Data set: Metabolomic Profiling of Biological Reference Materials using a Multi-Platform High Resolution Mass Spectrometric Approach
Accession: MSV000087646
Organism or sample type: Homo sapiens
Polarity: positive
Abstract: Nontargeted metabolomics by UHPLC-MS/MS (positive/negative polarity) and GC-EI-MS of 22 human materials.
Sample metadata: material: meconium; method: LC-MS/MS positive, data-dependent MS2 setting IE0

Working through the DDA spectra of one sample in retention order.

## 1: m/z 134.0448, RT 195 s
74.0237 100 C2H4NO2+ (C2H4O2 lost)
74.9376 5
82.9330 2
84.0310 2
88.0393 74 C3H6NO2+ (CH2O2 lost)
92.9003 3
92.9481 3
115.9641 10
116.0341 12 C4H6NO3+ (H2O lost)
134.0447 6 C4H8NO4+ (precursor)
ID: Ion formula C4H8NO4+; adduct and structure open. Class: Carboxylic acids and derivatives.

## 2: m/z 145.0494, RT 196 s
53.0389 3
57.0338 4 C3H5O+ (C3H4O3 lost)
61.0286 2
62.9293 2
71.0492 26 C4H7O+ (C2H2O3 lost)
81.0335 7 C5H5O+ (CH2O2 + H2O lost)
83.0127 5 C4H3O2+ (C2H6O2 lost)
84.9596 6
85.0284 8 C4H5O2+ (C2H4O2 lost)
91.0572 4
97.0075 3
99.0441 100 C5H7O2+ (CH2O2 lost)
116.9657 3
116.9968 2
117.1023 3
121.9662 20
122.0192 34
126.9553 5
127.0387 23 C6H7O3+ (H2O lost)
133.9650 2
134.9739 2
145.0495 28 C6H9O4+ (precursor)
ID: Ion formula C6H9O4+; adduct and structure open.

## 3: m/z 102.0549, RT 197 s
55.0545 2
56.0498 13 C3H6N+ (CH2O2 lost)
56.0579 2
57.0339 2
57.0701 2
58.0655 3
59.0732 2
59.9304 2
60.0446 100 C2H6NO+ (C2H2O lost)
61.0398 2
72.0444 6 C3H6NO+ (CH2O lost)
74.0600 8 C3H8NO+ (CO lost)
74.0683 2
78.9969 8
84.0446 12 C4H6NO+ (H2O lost)
84.0806 2
84.0890 7
85.0283 8 C4H5O2+ (NH3 lost)
87.0679 72
92.0809 4
97.0076 45
102.0550 18 C4H8NO2+ (precursor)
ID: Ion formula C4H8NO2+; adduct and structure open. Possibly formed in the source.

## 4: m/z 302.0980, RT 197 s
59.8932 4
76.0393 16 C2H6NO2+
84.0445 24 C4H6NO+
87.0971 4
139.0500 11 C6H7N2O2+
167.0450 13 C7H7N2O3+
173.0549 4 C6H9N2O4+
181.0605 25 C8H9N2O3+
191.0660 11 C6H11N2O5+
199.0717 15 C8H11N2O4+
209.0555 85 C9H9N2O4+ (C2H7NO3 lost)
227.0661 100 C9H11N2O5+ (C2H5NO2 lost)
284.0881 15 C11H14N3O6+ (H2O lost)
302.0975 7 C11H16N3O7+ (precursor)
ID: Ion formula C11H16N3O7+; adduct and structure open.

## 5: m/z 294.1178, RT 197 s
71.8960 5
72.0808 16 C4H10N+
97.0286 5 C5H5O2+
118.0729 5
118.0865 7 C5H12NO2+
155.0338 9 C7H7O4+
161.0270 9
188.0392 5 C3H10NO8+
205.0155 10
212.0913 16 C10H14NO4+ (CH6O4 lost)
230.1021 51 C10H16NO5+ (CH2O2 + H2O lost)
248.1125 45 C10H18NO6+ (CH2O2 lost)
258.0971 75 C11H16NO6+ (2 H2O lost)
276.1077 100 C11H18NO7+ (H2O lost)
277.0356 13
294.1185 42 C11H20NO8+ (precursor)
ID: C11H20NO8+; most likely C11H19NO8 as [M+H]+. No structure assigned. Class: Carboxylic acids and derivatives.
Chance of each structure for C11H19NO8 [M+H]+: CC(C)C(NC(=O)C1OC(O)C(O)C(O)C1O)C(=O)O (in silico), p=22%; none of these, p=78%

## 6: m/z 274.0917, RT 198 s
84.0443 6 C4H6NO+
97.0284 52 C5H5O2+
109.0284 7 C6H5O2+
114.0548 7 C5H8NO2+
121.0286 5 C7H5O2+
127.0390 9 C6H7O3+
130.0499 100 C5H8NO3+
142.0498 25 C6H8NO3+
154.0497 3
158.0567 2
164.0708 4 C9H10NO2+
167.0340 6 C8H7O4+
172.0608 2
180.0658 2
184.0602 2
192.0657 14 C10H10NO3+ (CH6O4 lost)
210.0760 3
226.0709 23 C10H12NO5+ (CH4O2 lost)
238.0707 80 C11H12NO5+ (2 H2O lost)
256.0540 2
256.0812 36 C11H14NO6+ (H2O lost)
274.0921 19 C11H16NO7+ (precursor)
ID: Ion formula C11H16NO7+; adduct and structure open. Class: Carboxylic acids and derivatives.
Chance of each structure for C11H17NO8 [M+H-H2O]+: N-Fructosyl pyroglutamate, O=C(O)C1CCC(=O)N1CC1(O)OC(CO)C(O)C1O, p=12%; O=C(O)C1CCC(=O)N1CC1(O)OCC(O)C(O)C1O, p=7%; O=C(CN1C(=O)CCC1C(=O)O)C(O)C(O)C(O)CO, p=4%; none of these, p=77%

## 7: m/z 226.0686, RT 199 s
64.9696 1
83.0105 3 C2H4NaO2+
84.0443 7 C4H6NO+
92.0815 2
97.0284 30 C5H5O2+
130.0499 44 C5H8NO3+ (C3H5NaO2 lost)
141.9776 6
142.0496 3 C6H8NO3+ (C2H5NaO2 lost)
148.0370 23 C6H7NNaO2+ (C2H6O3 lost)
226.0682 100 C8H13NNaO5+ (precursor)
ID: Ion formula C8H13NNaO5+; adduct and structure open. This ion alone may not settle the call.

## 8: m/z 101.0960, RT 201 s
55.0546 66 C4H7+ (C2H6O lost)
56.8955 2
57.0702 5 C4H9+ (C2H4O lost)
59.0494 24 C3H7O+ (C3H6 lost)
59.9305 7
59.9408 2
69.0336 9
70.9764 1
72.9373 4
73.0648 55 C4H9O+ (C2H4 lost)
83.0492 6
83.0855 100 C6H11+ (H2O lost)
90.9479 3
97.0074 2
99.0035 3
101.0960 22 C6H13O+ (precursor)
ID: C6H13O+; most likely C6H12O as [M+H]+. No structure assigned.

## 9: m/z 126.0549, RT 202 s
56.0499 4
68.0496 2
70.0652 3
80.0495 15 C5H6N+ (CH2O2 lost)
81.0336 3
84.0444 100 C4H6NO+ (C2H2O lost)
84.0805 2
84.9375 2
84.9597 22
89.9401 5
98.0601 18 C5H8NO+ (CO lost)
102.9481 7
102.9558 4
102.9700 4
107.9504 4
108.0443 6 C6H6NO+ (H2O lost)
109.0287 2
116.9717 2
120.9589 1
122.0562 2
126.0550 43 C6H8NO2+ (precursor)
ID: Ion formula C6H8NO2+; adduct and structure open.

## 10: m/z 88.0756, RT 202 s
53.0389 4 C4H5+ (H2O + NH3 lost)
56.0497 4 C3H6N+ (CH4O lost)
56.9651 24
60.0445 4 C2H6NO+ (C2H4 lost)
60.0810 2
69.9339 3
70.0652 68 C4H8N+ (H2O lost)
71.0128 2
71.0491 8 C4H7O+ (NH3 lost)
72.9983 16
74.9378 2
84.0444 4
88.0756 100 C4H10NO+ (precursor)
ID: C4H10NO+; most likely C4H9NO as [M+H]+. No structure assigned.
Chance of each structure for C4H9NO [M+H]+: 3-iminobutan-2-ol, CC(=N)C(C)O, p=9%; 4-iminobutan-2-ol, CC(O)CC=N, p=8%; 4-iminobutan-1-ol, N=CCCCO, p=5%; none of these, p=78%

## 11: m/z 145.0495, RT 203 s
53.0390 5 C4H5+ (C2H4O4 lost)
55.0181 4
57.0337 5 C3H5O+ (C3H4O3 lost)
71.0492 27 C4H7O+ (C2H2O3 lost)
81.0335 8 C5H5O+ (CH2O2 + H2O lost)
83.0129 5 C4H3O2+ (C2H6O2 lost)
84.9596 6
85.0283 8 C4H5O2+ (C2H4O2 lost)
86.0321 3
91.0574 6
99.0440 100 C5H7O2+ (CH2O2 lost)
102.9698 3
103.9558 4
116.9658 6
116.9968 3
117.0703 4
121.9660 21
122.0192 33
123.9440 3
127.0391 38 C6H7O3+ (H2O lost)
135.0074 4
145.0497 32 C6H9O4+ (precursor)
ID: Ion formula C6H9O4+; adduct and structure open.

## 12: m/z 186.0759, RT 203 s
52.0394 2
60.0447 2
62.8966 2
73.9408 3
84.0444 26 C4H6NO+
85.0284 3
96.0446 3
98.0599 4
106.0651 4
113.9643 3
114.0549 7 C5H8NO2+ (C3H4O2 lost)
124.0392 7 C6H6NO2+ (C2H6O2 lost)
126.0549 100 C6H8NO2+ (C2H4O2 lost)
128.0708 14 C6H10NO2+ (C2H2O2 lost)
131.9743 4
138.0550 12 C7H8NO2+ (CH4O2 lost)
144.0657 23 C6H10NO3+ (C2H2O lost)
168.0662 13 C8H10NO3+ (H2O lost)
186.0760 40 C8H12NO4+ (precursor)
ID: Ion formula C8H12NO4+; adduct and structure open.
Chance of each structure: CC(=O)NC1C2OCC(O2)C(O)C1O as [M+H-H2O]+, p=6%; N-acetylglucosamine, CC(=O)NC1C(O)OC(CO)C(O)C1O as [M+H-2H2O]+, p=5%; CC(=O)NC1=CC(O)C(CO)OC1O as [M+H-H2O]+, p=3%; none of these, p=86%

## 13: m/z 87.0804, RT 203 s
53.0025 5
59.0494 17 C3H7O+ (C2H4 lost)
69.0336 8
69.0700 100 C5H9+ (H2O lost)
69.9926 6
70.0652 3
72.0444 5
72.9372 8
80.0583 2
87.0804 24 C5H11O+ (precursor)
ID: C5H11O+; most likely C5H10O as [M+H]+. No structure assigned. Class: Organooxygen compounds.
Chance of each structure for C5H10O [M+H]+: Cyclopentanol, OC1CCCC1, p=19%; 2-methyl-3-buten-2-ol, C=CC(C)(C)O, p=5%; none of these, p=76%

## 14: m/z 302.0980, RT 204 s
76.0393 69 C2H6NO2+
84.0443 71 C4H6NO+
88.0393 22 C3H6NO2+
129.0657 4 C5H9N2O2+
139.0499 14 C6H7N2O2+
155.0817 12 C7H11N2O2+
156.0291 6 C6H6NO4+
173.0556 22 C6H9N2O4+
181.0607 90 C8H9N2O3+
182.0919 6 C8H12N3O2+
184.9742 3
191.0659 39 C6H11N2O5+
199.0713 67 C8H11N2O4+
209.0552 24 C9H9N2O4+ (C2H7NO3 lost)
210.0875 6 C9H12N3O3+ (C2H4O4 lost)
227.0659 100 C9H11N2O5+ (C2H5NO2 lost)
227.0885 4
228.0973 3
238.0822 6 C10H12N3O4+ (CH2O2 + H2O lost)
256.0909 3
257.1565 3
284.0875 13 C11H14N3O6+ (H2O lost)
ID: C11H16N3O7+; most likely C11H15N3O7 as [M+H]+. No structure assigned.
Chance of each structure: Glutamyl-aspartyl-glycine, NC(CCC(=O)O)C(=O)NC(CC(=O)O)C(=O)NCC(=O)O as [M+H-H2O]+, p=13%; O=C(O)CNC(=O)C(CC(=O)O)NC(=O)C1CCC(=O)N1 as [M+H]+ (in silico), p=6%; none of these, p=81%

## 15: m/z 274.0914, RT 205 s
60.0447 14 C2H6NO+
84.0444 12 C4H6NO+
97.0284 58 C5H5O2+
121.0284 49 C7H5O2+
127.0390 13 C6H7O3+
130.0499 100 C5H8NO3+
142.0499 36 C6H8NO3+
151.0393 14 C8H7O3+
154.0500 9 C7H8NO3+
167.0339 49 C8H7O4+
172.0602 11 C7H10NO4+
179.0341 19 C9H7O4+ (C2H9NO3 lost)
184.0603 9 C8H10NO4+ (C3H6O3 lost)
192.0654 18 C10H10NO3+ (CH6O4 lost)
196.0605 14 C9H10NO4+ (C2H6O3 lost)
197.0444 32 C9H9O5+ (C2H7NO2 lost)
210.0754 8 C10H12NO4+ (CH2O2 + H2O lost)
226.0706 30 C10H12NO5+ (CH4O2 lost)
232.0822 8 C9H14NO6+ (C2H2O lost)
238.0709 94 C11H12NO5+ (2 H2O lost)
256.0815 35 C11H14NO6+ (H2O lost)
274.0922 56 C11H16NO7+ (precursor)
ID: Ion formula C11H16NO7+; adduct and structure open.

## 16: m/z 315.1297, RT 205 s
84.0443 85 C4H6NO+
92.9055 7
101.0711 37 C4H9N2O+
102.0549 37 C4H8NO2+
129.0658 70 C5H9N2O2+
130.0500 86 C5H8NO3+
147.0764 100 C5H11N2O3+
169.0603 41 C7H9N2O3+
186.0871 21 C7H12N3O3+
187.0713 79 C7H11N2O4+
195.0763 15 C9H11N2O3+
204.0972 18 C7H14N3O4+
212.1029 39 C9H14N3O3+
222.8833 7
223.0720 15 C10H11N2O4+ (C2H8N2O2 lost)
240.0981 56 C10H14N3O4+ (C2H5NO2 lost)
266.9933 7
270.1100 9
297.0790 12
297.1182 17 C12H17N4O5+ (H2O lost)
298.1023 32 C12H16N3O6+ (NH3 lost)
315.1272 15 C12H19N4O6+ (precursor)
ID: Ion formula C12H19N4O6+; adduct and structure open. Class: Polypeptides.

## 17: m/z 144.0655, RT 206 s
56.0498 4 C3H6N+ (C3H4O3 lost)
58.9430 3
60.0447 16 C2H6NO+ (C4H4O2 lost)
70.0652 6 C4H8N+ (C2H2O3 lost)
75.9450 3
84.0443 9 C4H6NO+ (C2H4O2 lost)
84.9595 7
85.0284 59 C4H5O2+ (C2H5NO lost)
98.0599 28 C5H8NO+ (CH2O2 lost)
98.0964 10
102.0549 15 C4H8NO2+ (C2H2O lost)
102.9485 4
102.9558 3
103.1059 3
114.9564 6
115.9633 4
116.9718 38
117.9797 11
120.9650 5
126.0548 19 C6H8NO2+ (H2O lost)
132.9671 4
144.0656 100 C6H10NO3+ (precursor)
ID: Ion formula C6H10NO3+; adduct and structure open.

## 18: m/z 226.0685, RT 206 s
52.0668 1
57.0337 3 C3H5O+
63.0047 2
73.0285 2 C3H5O2+
81.8714 2
84.0441 4 C4H6NO+
97.0284 9 C5H5O2+
108.9091 2
116.9663 2
130.0501 12 C5H8NO3+ (C3H5NaO2 lost)
141.9777 7
148.0369 24 C6H7NNaO2+ (C2H6O3 lost)
184.0236 2
184.1080 2
226.0682 100 C8H13NNaO5+ (precursor)
ID: Ion formula C8H13NNaO5+; adduct and structure open. This ion alone may not settle the call.

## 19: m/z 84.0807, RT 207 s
56.0498 100 C3H6N+ (C2H4 lost)
57.0702 17 C4H9+ (HCN lost)
60.0104 22
84.0809 37 C5H10N+ (precursor)
ID: Ion formula C5H10N+; adduct and structure open. Possibly formed in the source.

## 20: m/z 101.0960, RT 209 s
55.0546 76 C4H7+ (C2H6O lost)
57.0702 6 C4H9+ (C2H4O lost)
59.0494 27 C3H7O+ (C3H6 lost)
59.9305 7
59.9407 3
69.0336 9
72.9370 2
73.0397 3
73.0648 67 C4H9O+ (C2H4 lost)
78.0093 2
83.0491 6
83.0855 100 C6H11+ (H2O lost)
97.0079 3
99.0032 4
101.0961 25 C6H13O+ (precursor)
ID: C6H13O+; most likely C6H12O as [M+H]+. No structure assigned.

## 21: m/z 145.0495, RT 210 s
53.0388 4 C4H5+ (C2H4O4 lost)
57.0337 2
69.0337 2
71.0492 27 C4H7O+ (C2H2O3 lost)
81.0335 6 C5H5O+ (CH2O2 + H2O lost)
83.0126 7 C4H3O2+ (C2H6O2 lost)
84.9598 8
85.0285 10 C4H5O2+ (C2H4O2 lost)
90.9478 2
91.0572 4
97.0077 2
99.0440 100 C5H7O2+ (CH2O2 lost)
101.0237 4
103.9558 2
116.9657 3
117.0704 3
121.9660 18
122.0191 23
126.9554 3
127.0389 32 C6H7O3+ (H2O lost)
135.0082 3
145.0498 22 C6H9O4+ (precursor)
ID: Ion formula C6H9O4+; adduct and structure open.

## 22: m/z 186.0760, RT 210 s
54.0474 2
84.0443 33 C4H6NO+
85.0285 5 C4H5O2+
92.0793 5
96.0441 3
97.0281 3
98.0601 6 C5H8NO+ (C3H4O3 lost)
106.0650 4
113.9635 3
114.0552 5 C5H8NO2+ (C3H4O2 lost)
124.0390 5 C6H6NO2+ (C2H6O2 lost)
126.0550 100 C6H8NO2+ (C2H4O2 lost)
128.0707 4 C6H10NO2+ (C2H2O2 lost)
138.0551 9 C7H8NO2+ (CH4O2 lost)
144.0656 23 C6H10NO3+ (C2H2O lost)
168.0652 15 C8H10NO3+ (H2O lost)
186.0760 40 C8H12NO4+ (precursor)
ID: Ion formula C8H12NO4+; adduct and structure open.

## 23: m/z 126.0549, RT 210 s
55.0545 2
56.0498 3
56.9651 1
57.9356 1
70.0653 4 C4H8N+ (C2O2 lost)
73.0870 1
80.0496 12 C5H6N+ (CH2O2 lost)
84.0444 100 C4H6NO+ (C2H2O lost)
84.9375 2
84.9597 16
89.9402 2
98.0600 17 C5H8NO+ (CO lost)
102.9484 6
102.9563 4
102.9703 4
107.9503 5
108.0442 9 C6H6NO+ (H2O lost)
116.9722 2
120.9809 3
126.0550 38 C6H8NO2+ (precursor)
ID: Ion formula C6H8NO2+; adduct and structure open.

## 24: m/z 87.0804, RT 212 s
52.8986 2
53.0025 4
56.9651 3
58.9610 3
59.0494 11 C3H7O+ (C2H4 lost)
59.9305 4
67.0543 3
69.0337 9
69.0700 100 C5H9+ (H2O lost)
70.0655 3
72.0443 3
72.9373 8
87.0805 28 C5H11O+ (precursor)
ID: C5H11O+; most likely C5H10O as [M+H]+. No structure assigned. Class: Organooxygen compounds.
Chance of each structure for C5H10O [M+H]+: Cyclopentanol, OC1CCCC1, p=19%; 2-methyl-3-buten-2-ol, C=CC(C)(C)O, p=5%; none of these, p=76%

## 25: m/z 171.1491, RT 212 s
55.0545 3 C4H7+
72.0444 20 C3H6NO+ (C6H13N lost)
83.0854 6 C6H11+ (C3H8N2O lost)
89.0709 49 C3H9N2O+ (C6H10 lost)
90.9131 1
141.9707 2
171.1491 100 C9H19N2O+ (precursor)
ID: C9H19N2O+; most likely C9H18N2O as [M+H]+. No structure assigned.
Chance of each structure for C9H18N2O [M+H]+: 3-Cyclohexyl-1,1-dimethylurea, CN(C)C(=O)NC1CCCCC1, p=28%; none of these, p=72%
